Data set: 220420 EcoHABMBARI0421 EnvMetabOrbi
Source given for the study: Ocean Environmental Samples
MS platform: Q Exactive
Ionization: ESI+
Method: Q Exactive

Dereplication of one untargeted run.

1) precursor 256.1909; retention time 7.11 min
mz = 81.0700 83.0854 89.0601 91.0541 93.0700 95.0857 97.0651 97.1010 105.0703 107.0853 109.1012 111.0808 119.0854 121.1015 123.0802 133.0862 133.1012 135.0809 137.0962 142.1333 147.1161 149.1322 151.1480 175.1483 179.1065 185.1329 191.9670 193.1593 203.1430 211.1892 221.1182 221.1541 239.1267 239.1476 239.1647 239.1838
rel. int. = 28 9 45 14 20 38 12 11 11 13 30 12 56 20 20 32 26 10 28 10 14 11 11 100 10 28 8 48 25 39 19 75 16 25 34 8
ion = [C6H9+] [C6H11+] - [C7H7+] [C7H9+] [C7H11+] [C6H9O+] [C7H13+] [C8H9+] [C8H11+] [C8H13+] [C7H11O+] [C9H11+] [C9H13+] [C8H11O+] - [C10H13+] [C9H11O+] [C9H13O+] - [C11H15+] [C11H17+] [C11H19+] [C13H19+] [C11H15O2+] [C14H17+] - [C13H21O+] [C14H19O+] - - [C14H21O2+] - - [C14H23O3+] -
Annotation: Composition C14H26NO3+; not identified further. Confidence 1.00.

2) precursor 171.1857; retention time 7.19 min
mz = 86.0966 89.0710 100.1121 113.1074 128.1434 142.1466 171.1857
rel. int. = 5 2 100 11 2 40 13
ion = [C5H12N+] - [C6H14N+] [C6H13N2+] - - [precursor]
Annotation: C10H23N2+; most likely C10H22N2 as [M+H]+. No structure assigned. Confidence 0.87.
Possible structures for C10H22N2 [M+H]+ (probability): 0.13 N,N,N',N'-tetraethylethene-1,2-diamine, CCN(C=CN(CC)CC)CC; 0.87 something else

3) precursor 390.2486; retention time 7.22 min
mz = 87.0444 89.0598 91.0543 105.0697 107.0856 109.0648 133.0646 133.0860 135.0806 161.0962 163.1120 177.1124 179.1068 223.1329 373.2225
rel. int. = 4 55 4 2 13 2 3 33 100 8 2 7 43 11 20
ion = [C4H7O2+] [C4H9O2+] [C7H7+] - [C8H11+] - - [C6H13O3+] [C9H11O+] [C11H13O+] - [C8H17O4+] [C11H15O2+] - [C19H33O7+]
Annotation: C19H36NO7+; most likely C19H32O7 as [M+NH4]+. No structure assigned. Confidence 0.93.
Possible structures for C19H32O7 [M+NH4]+ (probability): 0.10 Cc1ccc(OCCOCCOCCOCCOCCOCCO)cc1 (in silico); 0.03 Cc1cccc(OCCOCCOCCOCCOCCOCCO)c1 (in silico); 0.87 something else

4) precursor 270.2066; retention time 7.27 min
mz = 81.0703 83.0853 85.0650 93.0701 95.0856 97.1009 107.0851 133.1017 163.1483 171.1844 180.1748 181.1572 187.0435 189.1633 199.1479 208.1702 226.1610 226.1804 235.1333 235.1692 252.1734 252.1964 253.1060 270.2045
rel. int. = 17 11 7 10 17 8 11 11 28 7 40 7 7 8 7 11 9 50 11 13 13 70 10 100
ion = [C6H9+] [C6H11+] [C5H9O+] [C7H9+] [C7H11+] [C7H13+] [C8H11+] [C10H13+] [C12H19+] - [C12H22N+] - - [C14H21+] [C15H19+] [C13H22NO+] - [C13H24NO2+] - [C15H23O2+] - [C15H26NO2+] - [precursor]
Annotation: Composition C15H28NO3+; not identified further. Confidence 0.98.

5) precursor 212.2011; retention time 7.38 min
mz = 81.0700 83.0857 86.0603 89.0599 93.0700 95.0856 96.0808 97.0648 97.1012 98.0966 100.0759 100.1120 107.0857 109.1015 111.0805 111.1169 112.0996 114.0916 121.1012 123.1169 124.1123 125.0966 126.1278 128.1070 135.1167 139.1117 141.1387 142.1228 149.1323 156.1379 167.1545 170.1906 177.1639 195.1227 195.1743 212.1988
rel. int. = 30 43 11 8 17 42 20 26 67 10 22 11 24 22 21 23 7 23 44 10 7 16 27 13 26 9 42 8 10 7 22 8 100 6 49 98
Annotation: Not annotated.

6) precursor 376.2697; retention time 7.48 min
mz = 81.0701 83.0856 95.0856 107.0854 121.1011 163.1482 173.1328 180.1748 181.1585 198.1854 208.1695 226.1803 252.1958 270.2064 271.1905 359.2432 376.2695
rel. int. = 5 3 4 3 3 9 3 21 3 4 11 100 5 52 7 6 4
ion = [C6H9+] - - - - [C12H19+] - [C12H22N+] - - - [C13H24NO2+] - [C15H28NO3+] [C15H27O4+] [C19H35O6+] [precursor]
Annotation: Composition C19H38NO6+; not identified further. Confidence 0.97.

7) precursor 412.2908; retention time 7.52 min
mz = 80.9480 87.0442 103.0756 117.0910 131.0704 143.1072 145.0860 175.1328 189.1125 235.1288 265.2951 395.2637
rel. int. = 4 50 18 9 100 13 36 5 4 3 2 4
ion = - [C4H7O2+] [C5H11O2+] [C6H13O2+] [C6H11O3+] [C8H15O2+] [C7H13O3+] [C9H19O3+] [C9H17O4+] - - -
Annotation: C19H42NO8+; most likely C19H38O8 as [M+NH4]+. No structure assigned. Confidence 0.79.
Possible structures for C19H38O8 [M+NH4]+ (probability): 0.46 CCCCOCCOCCOCCOCCOCCOCCC(=O)OCC; 0.04 CCC(C)COCCOCCOCCOCCOCCOCCC(=O)OC; 0.50 something else

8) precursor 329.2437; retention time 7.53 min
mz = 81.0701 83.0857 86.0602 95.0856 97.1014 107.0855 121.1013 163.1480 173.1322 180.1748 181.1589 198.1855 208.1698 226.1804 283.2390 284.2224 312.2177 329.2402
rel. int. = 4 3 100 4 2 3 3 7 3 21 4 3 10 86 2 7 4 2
ion = [C6H9+] - [C4H8NO+] - - - - [C12H19+] - [C12H22N+] - - [C13H22NO+] [C13H24NO2+] - [C16H30NO3+] - [precursor]
Annotation: Composition C17H33N2O4+; not identified further. Confidence 0.98.
